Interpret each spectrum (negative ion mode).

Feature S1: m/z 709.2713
59.014	13	C2H3O2-
71.014	7	C3H3O2-
89.024	6	C3H5O3-
101.024	7	C4H5O3-
113.024	4	C5H5O3-
149.025	5	C8H5O3-
163.040	4	C9H7O3-
164.048	19	C9H8O3-•
166.027	3
178.064	4
179.072	7	C10H11O3-
190.027	33	C10H6O4-•
205.051	79	C11H9O4-
207.030	3
222.054	3
223.061	11	C11H11O5-
463.162	10	C23H27O10-
469.172	100	C22H29O11-
What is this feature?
The ion is C34H45O16-. Collision energy 27.5.

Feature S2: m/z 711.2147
60.993	13	CHO3-
88.988	100	C2HO4-
164.048	5
223.061	6	C11H11O5-
621.218	2
Annotation?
The ion is C32H39O18-. Collision energy 27.5.

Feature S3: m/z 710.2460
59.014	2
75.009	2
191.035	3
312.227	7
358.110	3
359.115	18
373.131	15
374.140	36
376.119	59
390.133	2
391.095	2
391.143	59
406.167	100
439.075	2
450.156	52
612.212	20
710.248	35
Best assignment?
No annotation. Collision energy 27.5.

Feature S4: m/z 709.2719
59.014	14	C2H3O2-
71.014	9	C3H3O2-
89.024	9	C3H5O3-
101.025	7	C4H5O3-
113.024	5	C5H5O3-
119.035	3
149.025	4
163.040	5	C9H7O3-
164.048	18	C9H8O3-•
166.027	3
179.072	7	C10H11O3-
190.027	29	C10H6O4-•
205.051	66	C11H9O4-
207.030	3
208.037	5
223.061	15	C11H11O5-
463.162	8	C23H27O10-
469.172	100	C22H29O11-
Identity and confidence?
The ion is C34H45O16-. Collision energy 27.5.

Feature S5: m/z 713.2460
134.038	16	C8H6O2-•
149.024	3	C8H5O3-
149.061	7	C9H9O2-
150.032	21	C8H6O3-•
151.040	5	C8H7O3-
160.017	35
164.048	5
165.056	28	C9H9O3-
175.040	65	C10H7O3-
176.048	7	C10H8O3-•
191.071	19	C11H11O3-
193.051	37	C10H9O4-
207.066	7	C11H11O4-
235.062	26	C12H11O5-
295.082	5	C14H15O7-
665.224	11	C35H37O13- loss of CH4O2
695.234	20	C36H39O14- loss of H2O
713.245	100	precursor
Identity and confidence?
C36H41O15-; most likely C36H42O15 as [M-H]-. No structure assigned. Collision energy 27.5.

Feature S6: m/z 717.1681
111.045	42	C6H7O2-
119.051	2
127.040	100	C6H7O3-
137.024	8	C7H5O3-
155.035	78	C7H7O4-
163.040	5	C9H7O3-
173.045	6	C7H9O5-
179.035	2
191.056	9	C7H11O6-
199.025	59	C8H7O6-
363.072	39	C17H15O9-
Identity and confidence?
C33H33O18-; most likely C33H34O18 as [M-H]-. No structure assigned. Collision energy 27.5.

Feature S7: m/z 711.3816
59.014	41	C2H3O2-
71.014	31	C3H3O2-
73.029	10	C3H5O2-
83.014	6	C4H3O2-
85.029	16	C4H5O2-
89.024	15	C3H5O3-
99.009	6	C4H3O3-
101.024	33	C4H5O3-
113.024	23	C5H5O3-
268.038	6
283.062	23	C16H11O5-
301.274	5	C18H37O3-
313.237	7
463.327	9	C24H47O8-
607.370	36	C30H55O12-
625.381	28	C30H57O13- loss of C3H2O3
667.393	100	C32H59O14- loss of CO2
711.372	7
What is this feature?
The ion is C33H59O16-. Collision energy 27.5.

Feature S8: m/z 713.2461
134.037	25	C8H6O2-•
146.037	60	C9H6O2-•
150.032	62	C8H6O3-•
160.017	31
161.061	33	C10H9O2-
164.048	53	C9H8O3-•
165.056	98	C9H9O3-
175.040	100	C10H7O3-
179.071	87	C10H11O3-
193.051	35	C10H9O4-
195.066	19	C10H11O4-
235.060	19
337.093	36	C16H17O8-
341.102	23	C19H17O6-
485.143	28
517.172	76	C26H29O11-
533.167	59	C26H29O12-
713.245	44	precursor
Identity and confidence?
C36H41O15-; most likely C36H42O15 as [M-H]-. No structure assigned. Class: Lignan glycosides. Collision energy 27.5.

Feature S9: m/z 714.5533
59.014	42	C2H3O2-
61.974	2
71.014	26	C3H3O2-
89.025	23	C3H5O3-
101.024	16	C4H5O3-
113.024	5	C5H5O3-
119.035	6	C4H7O4-
176.793	3
179.056	4	C6H11O6-
225.222	10	C15H29O-
280.265	4	C18H34NO-
354.189	3
483.739	2
534.490	6	C34H64NO3-
549.561	3	C37H73O2-
659.175	3
714.554	100	precursor
Identity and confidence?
C40H76NO9-; most likely C40H77NO9 as [M-H]-. No structure assigned. Collision energy 27.5.

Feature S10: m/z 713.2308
101.025	11	C4H5O3-
133.014	3
134.037	19	C8H6O2-•
149.061	16	C9H9O2-
150.032	11	C8H6O3-•
165.056	55	C9H9O3-
175.040	9	C10H7O3-
176.048	10
178.027	19	C9H6O4-•
191.071	23	C11H11O3-
193.051	100	C10H9O4-
195.066	22	C10H11O4-
235.061	20	C12H11O5-
282.090	11	C17H14O4-•
341.102	24	C19H17O6-
389.125	40	C20H21O8-
431.134	6	C22H23O9-
551.177	74	C26H31O13-
Identity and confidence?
C32H41O18-; most likely C32H42O18 as [M-H]-. No structure assigned. Collision energy 27.5.

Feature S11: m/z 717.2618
93.035	8	C6H5O-
111.045	4
119.050	7	C8H7O-
137.025	4
155.035	5	C7H7O4-
163.040	21	C9H7O3-
173.046	100	C7H9O5-
191.056	2
337.093	43	C16H17O8-
What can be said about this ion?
Ion formula probably C32H45O18-. Collision energy 27.5.

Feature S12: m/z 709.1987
117.035	3
134.037	38	C8H6O2-•
149.061	8	C9H9O2-
155.035	4
173.046	4	C7H9O5-
191.057	4	C7H11O6-
193.051	100	C10H9O4-
367.104	51	C17H19O9-
709.196	3	precursor
Which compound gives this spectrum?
C32H37O18-; most likely C32H38O18 as [M-H]-. No structure assigned. Collision energy 27.5.

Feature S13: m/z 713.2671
59.014	45	C2H3O2-
71.014	5	C3H3O2-
89.024	6	C3H5O3-
101.024	7	C4H5O3-
151.003	11
165.019	13	C8H5O4-
165.056	6	C9H9O3-
166.027	70	C8H6O4-•
180.043	30	C9H8O4-•
181.051	100	C9H9O4-
190.027	5
195.066	46	C10H11O4-
205.051	11	C11H9O4-
210.054	10
225.077	33	C11H13O5-
305.124	6	C13H21O8-
407.134	11	C20H23O9-
713.268	9	precursor
Identity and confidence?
C33H45O17-; most likely C33H46O17 as [M-H]-. No structure assigned. Collision energy 27.5.

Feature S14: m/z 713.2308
101.024	15	C4H5O3-
133.014	8	C4H5O5-
134.037	19	C8H6O2-•
149.061	20	C9H9O2-
150.032	8
165.056	57	C9H9O3-
175.040	11	C10H7O3-
176.048	10
178.027	24	C9H6O4-•
191.071	21	C11H11O3-
193.051	100	C10H9O4-
195.066	19	C10H11O4-
220.037	4
235.062	20	C12H11O5-
282.089	10
341.103	16	C19H17O6-
389.124	37	C20H21O8-
551.178	70	C26H31O13-
Best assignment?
C32H41O18-; most likely C32H42O18 as [M-H]-. No structure assigned. Collision energy 27.5.

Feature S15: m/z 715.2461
59.014	5	C2H3O2-
71.014	6	C3H3O2-
85.029	16	C4H5O2-
93.034	5	C6H5O-
101.024	4	C4H5O3-
111.045	5	C6H7O2-
113.024	3
119.050	60	C8H7O-
155.035	6	C7H7O4-
163.040	100	C9H7O3-
173.046	21	C7H9O5-
191.056	42	C7H11O6-
217.087	27	C13H13O3-
261.076	4	C14H13O5-
715.246	95	precursor
Best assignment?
Ion formula probably C32H43O18-. Collision energy 27.5.

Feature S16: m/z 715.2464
59.014	8	C2H3O2-
71.014	5	C3H3O2-
93.034	12	C6H5O-
111.045	5	C6H7O2-
119.050	5	C8H7O-
135.045	44	C8H7O2-
137.024	6	C7H5O3-
155.035	10	C7H7O4-
161.024	6	C9H5O3-
163.040	15	C9H7O3-
173.046	100	C7H9O5-
179.035	95	C9H7O4-
191.056	82	C7H11O6-
193.050	2
233.082	12	C13H13O4-
337.093	6	C16H17O8-
353.088	38	C16H17O9-
715.246	89	precursor
What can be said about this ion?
C32H43O18-; most likely C32H44O18 as [M-H]-. No structure assigned. Collision energy 27.5.

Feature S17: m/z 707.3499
59.014	58	C2H3O2-
71.014	20	C3H3O2-
71.050	10	C4H7O-
89.024	26	C3H5O3-
97.065	7	C6H9O-
101.024	30	C4H5O3-
113.024	6	C5H5O3-
125.024	5	C6H5O3-
146.158	5
152.004	5
208.921	5
263.076	6
291.196	100	C18H27O3-
309.207	19	C18H29O4-
397.135	76	C15H25O12-
415.146	45	C15H27O13-
415.338	6	C31H43-
707.349	8	precursor
Best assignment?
Ion formula probably C33H55O16-. Collision energy 27.5.

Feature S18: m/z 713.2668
85.029	3
191.056	100	C7H11O6-
Annotation?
The ion is C33H45O17-. Collision energy 27.5.
Candidates for C33H46O17 [M-H]-, with the chance of each: COc1cc(C2c3c(cc(OC)c(O)c3OC)CC(CO)C2COC2OC(COC3OCC(O)C(O)C3O)C(O)C(O)C2O)cc(OC)c1O: 0.10; something else: 0.90

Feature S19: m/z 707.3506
59.014	43	C2H3O2-
71.014	29	C3H3O2-
73.030	9	C3H5O2-
85.029	10	C4H5O2-
89.024	32	C3H5O3-
101.024	30	C4H5O3-
113.024	17	C5H5O3-
137.097	18	C9H13O-
171.103	49	C9H15O3-
197.119	19	C11H17O3-
225.150	32	C13H21O3-
291.199	14
309.208	100	C18H29O4-
331.105	11	C14H19O9-
397.136	44	C15H25O12-
415.146	51	C15H27O13-
647.294	13	C30H47O15- loss of C3H8O
707.353	49	precursor
Which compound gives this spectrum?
Ion formula probably C33H55O16-. Collision energy 27.5.

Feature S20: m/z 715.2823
87.009	7	C3H3O3-
93.034	24	C6H5O-
111.045	5	C6H7O2-
134.037	3
173.046	11	C7H9O5-
191.056	100	C7H11O6-
193.051	9	C10H9O4-
197.046	3
367.104	56	C17H19O9-
What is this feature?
The ion is C33H47O17-. Collision energy 27.5.

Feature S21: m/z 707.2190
85.030	7	C4H5O2-
97.029	22	C5H5O2-
113.025	10	C5H5O3-
114.934	9
115.040	100	C5H7O3-
268.038	15	C15H8O5-•
283.062	83	C16H11O5-
591.173	4
What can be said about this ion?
Ion formula probably C33H39O17-. Collision energy 27.5.

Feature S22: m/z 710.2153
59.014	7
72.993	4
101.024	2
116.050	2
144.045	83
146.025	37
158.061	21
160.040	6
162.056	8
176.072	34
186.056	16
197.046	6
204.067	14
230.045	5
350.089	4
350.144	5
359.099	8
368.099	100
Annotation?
Unassigned. Collision energy 27.5.

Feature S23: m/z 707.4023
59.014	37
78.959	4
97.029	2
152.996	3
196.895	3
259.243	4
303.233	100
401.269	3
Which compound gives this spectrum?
Not annotated. Collision energy 27.5.

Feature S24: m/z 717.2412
59.014	14	C2H3O2-
71.014	11	C3H3O2-
134.037	17	C8H6O2-•
135.045	18	C8H7O2-
150.032	38	C8H6O3-•
164.048	15	C9H8O3-•
165.056	60	C9H9O3-
176.011	20
190.027	39	C10H6O4-•
191.036	69	C10H7O4-
195.067	11	C10H11O4-
205.051	96	C11H9O4-
209.046	15	C10H9O5-
519.152	13	C25H27O12-
521.167	100	C25H29O12-
575.178	14	C28H31O13-
669.222	14	C34H37O14- loss of CH4O2
717.242	97	precursor
What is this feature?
C35H41O16-; most likely C35H42O16 as [M-H]-. No structure assigned. Collision energy 27.5.

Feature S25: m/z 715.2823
87.009	7	C3H3O3-
93.034	24	C6H5O-
111.045	5	C6H7O2-
134.037	3
173.046	11	C7H9O5-
191.056	100	C7H11O6-
193.051	9	C10H9O4-
197.046	3
367.104	56	C17H19O9-
Annotation?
The ion is C33H47O17-. Collision energy 27.5.

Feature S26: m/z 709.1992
85.029	9	C4H5O2-
93.034	13	C6H5O-
135.045	41	C8H7O2-
137.024	21	C7H5O3-
155.035	6	C7H7O4-
161.024	6	C9H5O3-
173.046	98	C7H9O5-
179.035	77	C9H7O4-
191.056	100	C7H11O6-
193.050	6	C10H9O4-
242.059	21	C14H10O4-•
257.082	80	C15H13O4-
269.082	8	C16H13O4-
285.113	22	C17H17O4-
353.089	35	C16H17O9-
535.145	7	C25H27O13-
649.181	22	C30H33O16- loss of C2H4O2
709.199	78	precursor
Annotation?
The ion is C32H37O18-. Collision energy 27.5.

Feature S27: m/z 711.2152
71.014	3
85.029	3
93.034	10	C6H5O-
111.045	3
113.024	42	C5H5O3-
119.050	13	C8H7O-
137.025	4	C7H5O3-
145.029	7	C9H5O2-
155.035	4	C7H7O4-
163.040	24	C9H7O3-
173.046	100	C7H9O5-
191.056	12	C7H11O6-
193.050	3
217.087	3
319.082	3
337.094	9	C16H17O8-
597.184	14	C27H33O15-
711.215	31	precursor
What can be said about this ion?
The ion is C32H39O18-. Collision energy 27.5.

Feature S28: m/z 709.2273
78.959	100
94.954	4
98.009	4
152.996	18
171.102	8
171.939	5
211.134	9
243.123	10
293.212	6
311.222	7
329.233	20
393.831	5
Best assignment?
Not annotated. Collision energy 27.5.

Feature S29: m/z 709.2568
59.014	45	C2H3O2-
71.014	18	C3H3O2-
85.029	4
89.024	32	C3H5O3-
97.029	10	C5H5O2-
101.024	18	C4H5O3-
113.024	7	C5H5O3-
115.040	77	C5H7O3-
116.928	6
119.035	19	C4H7O4-
123.045	7	C7H7O2-
151.039	3
153.056	44	C8H9O3-
197.046	14	C9H9O5-
295.103	12	C11H19O9-
315.109	14	C14H19O8-
359.098	8	C15H19O10-
393.140	100	C16H25O11-
Best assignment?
Ion formula probably C30H45O19-. Collision energy 27.5.

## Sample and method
Species named by the depositors: Coptis chinensis
Acquired on: Q Exactive
Dataset: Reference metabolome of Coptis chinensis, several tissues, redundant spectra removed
